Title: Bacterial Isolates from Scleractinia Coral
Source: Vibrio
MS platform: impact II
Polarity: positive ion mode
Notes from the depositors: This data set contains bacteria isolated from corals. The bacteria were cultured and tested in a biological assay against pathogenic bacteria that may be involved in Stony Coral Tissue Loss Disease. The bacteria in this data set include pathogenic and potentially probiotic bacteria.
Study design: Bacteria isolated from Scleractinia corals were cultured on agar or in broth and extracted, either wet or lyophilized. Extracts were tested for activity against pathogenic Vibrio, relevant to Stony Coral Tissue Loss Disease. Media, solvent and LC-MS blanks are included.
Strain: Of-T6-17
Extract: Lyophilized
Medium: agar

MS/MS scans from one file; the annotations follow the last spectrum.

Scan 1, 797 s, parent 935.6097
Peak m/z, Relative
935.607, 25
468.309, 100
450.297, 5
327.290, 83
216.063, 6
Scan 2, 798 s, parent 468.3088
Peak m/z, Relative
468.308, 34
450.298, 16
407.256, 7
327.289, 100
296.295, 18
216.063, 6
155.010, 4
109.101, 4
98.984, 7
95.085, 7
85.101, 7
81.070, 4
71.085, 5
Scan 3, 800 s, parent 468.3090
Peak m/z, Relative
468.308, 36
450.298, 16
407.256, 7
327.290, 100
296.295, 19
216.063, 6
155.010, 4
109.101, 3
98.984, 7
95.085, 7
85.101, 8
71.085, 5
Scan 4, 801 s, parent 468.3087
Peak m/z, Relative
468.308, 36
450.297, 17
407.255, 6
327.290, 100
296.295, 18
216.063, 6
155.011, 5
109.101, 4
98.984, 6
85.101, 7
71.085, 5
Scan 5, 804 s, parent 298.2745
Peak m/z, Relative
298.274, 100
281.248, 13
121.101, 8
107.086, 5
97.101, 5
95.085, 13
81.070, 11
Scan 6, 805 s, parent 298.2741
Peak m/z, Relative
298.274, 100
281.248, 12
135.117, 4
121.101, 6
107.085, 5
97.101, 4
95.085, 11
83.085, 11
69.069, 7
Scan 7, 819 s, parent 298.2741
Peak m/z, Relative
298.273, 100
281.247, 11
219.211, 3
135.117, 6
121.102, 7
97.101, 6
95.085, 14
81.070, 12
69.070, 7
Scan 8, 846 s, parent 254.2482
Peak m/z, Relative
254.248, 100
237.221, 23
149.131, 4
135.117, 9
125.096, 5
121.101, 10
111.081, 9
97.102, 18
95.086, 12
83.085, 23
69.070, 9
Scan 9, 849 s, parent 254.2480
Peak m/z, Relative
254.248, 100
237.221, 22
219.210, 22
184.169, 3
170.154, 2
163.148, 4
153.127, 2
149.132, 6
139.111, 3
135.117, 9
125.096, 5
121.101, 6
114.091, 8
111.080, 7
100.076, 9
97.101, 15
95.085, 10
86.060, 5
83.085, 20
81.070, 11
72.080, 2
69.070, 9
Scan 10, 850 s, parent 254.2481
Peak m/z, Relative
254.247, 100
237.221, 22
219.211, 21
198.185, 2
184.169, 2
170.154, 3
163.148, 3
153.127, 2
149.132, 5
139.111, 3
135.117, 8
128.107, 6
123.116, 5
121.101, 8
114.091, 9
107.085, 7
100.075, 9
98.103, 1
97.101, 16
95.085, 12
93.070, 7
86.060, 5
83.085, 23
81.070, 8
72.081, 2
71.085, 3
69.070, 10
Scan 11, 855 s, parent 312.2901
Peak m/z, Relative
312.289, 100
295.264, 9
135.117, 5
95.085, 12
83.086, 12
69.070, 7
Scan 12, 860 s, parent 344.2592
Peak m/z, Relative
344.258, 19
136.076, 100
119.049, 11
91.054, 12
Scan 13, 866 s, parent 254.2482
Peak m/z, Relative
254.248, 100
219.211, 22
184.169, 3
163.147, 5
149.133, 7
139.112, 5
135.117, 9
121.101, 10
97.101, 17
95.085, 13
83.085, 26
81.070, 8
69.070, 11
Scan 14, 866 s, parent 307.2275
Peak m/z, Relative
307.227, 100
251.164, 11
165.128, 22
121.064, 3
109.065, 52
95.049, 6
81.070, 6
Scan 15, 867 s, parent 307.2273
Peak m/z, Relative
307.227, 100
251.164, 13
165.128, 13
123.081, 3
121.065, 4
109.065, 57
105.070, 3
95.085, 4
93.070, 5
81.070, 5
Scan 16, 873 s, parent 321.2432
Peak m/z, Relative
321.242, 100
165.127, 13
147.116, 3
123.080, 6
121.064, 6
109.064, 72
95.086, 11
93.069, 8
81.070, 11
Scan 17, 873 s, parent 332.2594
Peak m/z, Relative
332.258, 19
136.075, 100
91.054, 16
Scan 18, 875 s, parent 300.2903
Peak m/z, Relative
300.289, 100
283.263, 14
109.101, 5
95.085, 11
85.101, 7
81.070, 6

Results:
1 (935.6097): Composition C44H93N2O14P2+; not identified further. Class: Glycerophospholipids.
Assigned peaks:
- 216.063: C5H15NO6P+
- 327.290: C20H39O3+
- 450.297: C22H45NO6P+
- 935.607: C44H93N2O14P2+ (precursor)
2 (468.3088): Fragments are those of a lysophosphatidylethanolamine. Mass fits LPE 17:0, C22H46NO7P, as [M+H]+. Branching and the place of the chain on the backbone are not determined.
Assigned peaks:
- 71.085: C5H11+
- 85.101: C6H13+
- 95.085: C7H11+
- 98.984: H4O4P+
- 155.010: C3H8O5P+
- 216.063: C5H15NO6P+
- 296.295: C19H38NO+ (C3H9O6P lost)
- 327.289: C20H39O3+ (C2H8NO4P lost)
- 407.256: C20H40O6P+ (C2H7NO lost)
- 450.298: C22H45NO6P+ (H2O lost)
- 468.308: C22H47NO7P+ (precursor)
3 (468.3090): [M+H]+ of LPE 17:0, C22H46NO7P (rule-based lipid annotation).
Assigned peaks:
- 71.085: C5H11+
- 85.101: C6H13+
- 95.085: C7H11+
- 98.984: H4O4P+
- 155.010: C3H8O5P+
- 216.063: C5H15NO6P+
- 296.295: C19H38NO+ (C3H9O6P lost)
- 327.290: C20H39O3+ (C2H8NO4P lost)
- 407.256: C20H40O6P+ (C2H7NO lost)
- 450.298: C22H45NO6P+ (H2O lost)
- 468.308: C22H47NO7P+ (precursor)
4 (468.3087): Lipid: LPE 17:0 (C22H46NO7P, [M+H]+).
Assigned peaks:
- 71.085: C5H11+
- 85.101: C6H13+
- 98.984: H4O4P+
- 109.101: C8H13+
- 155.011: C3H8O5P+
- 216.063: C5H15NO6P+
- 296.295: C19H38NO+ (C3H9O6P lost)
- 327.290: C20H39O3+ (C2H8NO4P lost)
- 407.255: C20H40O6P+ (C2H7NO lost)
- 450.297: C22H45NO6P+ (H2O lost)
- 468.308: C22H47NO7P+ (precursor)
5 (298.2745): Composition C18H36NO2+; not identified further.
Assigned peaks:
- 81.070: C6H9+
- 95.085: C7H11+
- 97.101: C7H13+
- 107.086: C8H11+ (C10H25NO2 lost)
- 121.101: C9H13+ (C9H23NO2 lost)
- 281.248: C18H33O2+ (NH3 lost)
- 298.274: C18H36NO2+ (precursor)
6 (298.2741): Composition C18H36NO2+; not identified further. Class: Organonitrogen compounds.
Assigned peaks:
- 69.069: C5H9+
- 83.085: C6H11+
- 95.085: C7H11+
- 97.101: C7H13+
- 107.085: C8H11+ (C10H25NO2 lost)
- 121.101: C9H13+ (C9H23NO2 lost)
- 135.117: C10H15+ (C8H21NO2 lost)
- 281.248: C18H33O2+ (NH3 lost)
- 298.274: C18H36NO2+ (precursor)
7 (298.2741): Composition C18H36NO2+; not identified further.
Assigned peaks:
- 69.070: C5H9+
- 81.070: C6H9+
- 95.085: C7H11+
- 97.101: C7H13+
- 121.102: C9H13+ (C9H23NO2 lost)
- 135.117: C10H15+ (C8H21NO2 lost)
- 219.211: C16H27+ (C2H9NO2 lost)
- 281.247: C18H33O2+ (NH3 lost)
- 298.273: C18H36NO2+ (precursor)
8 (254.2482): Composition C16H32NO+; not identified further.
Assigned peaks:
- 69.070: C5H9+ (C11H23NO lost)
- 83.085: C6H11+ (C10H21NO lost)
- 95.086: C7H11+ (C9H21NO lost)
- 97.102: C7H13+ (C9H19NO lost)
- 111.081: C7H11O+ (C9H21N lost)
- 121.101: C9H13+ (C7H19NO lost)
- 125.096: C8H13O+ (C8H19N lost)
- 135.117: C10H15+ (C6H17NO lost)
- 237.221: C16H29O+ (NH3 lost)
- 254.248: C16H32NO+ (precursor)
9 (254.2480): Composition C16H32NO+; not identified further. Class: Fatty Acyls.
Assigned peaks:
- 69.070: C5H9+ (C11H23NO lost)
- 72.080: C4H10N+ (C12H22O lost)
- 81.070: C6H9+ (C10H23NO lost)
- 83.085: C6H11+ (C10H21NO lost)
- 86.060: C4H8NO+ (C12H24 lost)
- 95.085: C7H11+ (C9H21NO lost)
- 97.101: C7H13+ (C9H19NO lost)
- 100.076: C5H10NO+ (C11H22 lost)
- 111.080: C7H11O+ (C9H21N lost)
- 114.091: C6H12NO+ (C10H20 lost)
- 121.101: C9H13+ (C7H19NO lost)
- 125.096: C8H13O+ (C8H19N lost)
- 135.117: C10H15+ (C6H17NO lost)
- 139.111: C9H15O+ (C7H17N lost)
- 153.127: C10H17O+ (C6H15N lost)
- 170.154: C10H20NO+ (C6H12 lost)
- 184.169: C11H22NO+ (C5H10 lost)
- 219.210: C16H27+ (H2O + NH3 lost)
- 237.221: C16H29O+ (NH3 lost)
- 254.248: C16H32NO+ (precursor)
10 (254.2481): Composition C16H32NO+; not identified further. Class: Fatty Acyls.
Assigned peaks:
- 69.070: C5H9+ (C11H23NO lost)
- 71.085: C5H11+ (C11H21NO lost)
- 72.081: C4H10N+ (C12H22O lost)
- 81.070: C6H9+ (C10H23NO lost)
- 83.085: C6H11+ (C10H21NO lost)
- 86.060: C4H8NO+ (C12H24 lost)
- 93.070: C7H9+ (C9H23NO lost)
- 95.085: C7H11+ (C9H21NO lost)
- 97.101: C7H13+ (C9H19NO lost)
- 100.075: C5H10NO+ (C11H22 lost)
- 107.085: C8H11+ (C8H21NO lost)
- 114.091: C6H12NO+ (C10H20 lost)
- 121.101: C9H13+ (C7H19NO lost)
- 123.116: C9H15+ (C7H17NO lost)
- 128.107: C7H14NO+ (C9H18 lost)
- 135.117: C10H15+ (C6H17NO lost)
- 139.111: C9H15O+ (C7H17N lost)
- 153.127: C10H17O+ (C6H15N lost)
- 170.154: C10H20NO+ (C6H12 lost)
- 184.169: C11H22NO+ (C5H10 lost)
- 198.185: C12H24NO+ (C4H8 lost)
- 219.211: C16H27+ (H2O + NH3 lost)
- 237.221: C16H29O+ (NH3 lost)
- 254.247: C16H32NO+ (precursor)
11 (312.2901): Composition C19H38NO2+; not identified further.
Assigned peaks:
- 69.070: C5H9+
- 83.086: C6H11+
- 95.085: C7H11+
- 135.117: C10H15+ (C9H23NO2 lost)
- 295.264: C19H35O2+ (NH3 lost)
- 312.289: C19H38NO2+ (precursor)
12 (344.2592): Composition C22H34NO2+; not identified further.
Assigned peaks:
- 91.054: C7H7+
- 119.049: C8H7O+
- 136.076: C8H10NO+
- 344.258: C22H34NO2+ (precursor)
13 (254.2482): Composition C16H32NO+; not identified further.
Assigned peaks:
- 69.070: C5H9+ (C11H23NO lost)
- 81.070: C6H9+ (C10H23NO lost)
- 83.085: C6H11+ (C10H21NO lost)
- 95.085: C7H11+ (C9H21NO lost)
- 97.101: C7H13+ (C9H19NO lost)
- 121.101: C9H13+ (C7H19NO lost)
- 135.117: C10H15+ (C6H17NO lost)
- 139.112: C9H15O+ (C7H17N lost)
- 184.169: C11H22NO+ (C5H10 lost)
- 219.211: C16H27+ (H2O + NH3 lost)
- 254.248: C16H32NO+ (precursor)
14 (307.2275): Composition C19H31O3+; not identified further.
Assigned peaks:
- 81.070: C6H9+
- 95.049: C6H7O+
- 109.065: C7H9O+ (C12H22O2 lost)
- 121.064: C8H9O+ (C11H22O2 lost)
- 165.128: C11H17O+ (C8H14O2 lost)
- 251.164: C15H23O3+ (C4H8 lost)
- 307.227: C19H31O3+ (precursor)
15 (307.2273): Composition C19H31O3+; not identified further.
Assigned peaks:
- 81.070: C6H9+
- 93.070: C7H9+
- 95.085: C7H11+
- 105.070: C8H9+
- 109.065: C7H9O+ (C12H22O2 lost)
- 121.065: C8H9O+ (C11H22O2 lost)
- 123.081: C8H11O+ (C11H20O2 lost)
- 165.128: C11H17O+ (C8H14O2 lost)
- 251.164: C15H23O3+ (C4H8 lost)
- 307.227: C19H31O3+ (precursor)
16 (321.2432): Composition C20H33O3+; not identified further.
Assigned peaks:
- 81.070: C6H9+
- 93.069: C7H9+
- 95.086: C7H11+
- 109.064: C7H9O+
- 121.064: C8H9O+
- 123.080: C8H11O+ (C12H22O2 lost)
- 147.116: C11H15+ (C9H18O3 lost)
- 165.127: C11H17O+ (C9H16O2 lost)
- 321.242: C20H33O3+ (precursor)
17 (332.2594): Composition C21H34NO2+; not identified further.
Assigned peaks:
- 91.054: C7H7+
- 136.075: C8H10NO+ (C13H24O lost)
- 332.258: C21H34NO2+ (precursor)
Chance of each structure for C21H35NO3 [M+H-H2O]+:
- CCCCCCCCCCCCC(=O)NCC(O)c1ccc(O)cc1 (in silico) (0.12)
- not listed (0.88)
18 (300.2903): Composition C18H38NO2+; not identified further.
Assigned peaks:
- 81.070: C6H9+
- 85.101: C6H13+
- 95.085: C7H11+
- 109.101: C8H13+ (C10H25NO2 lost)
- 283.263: C18H35O2+ (NH3 lost)
- 300.289: C18H38NO2+ (precursor)
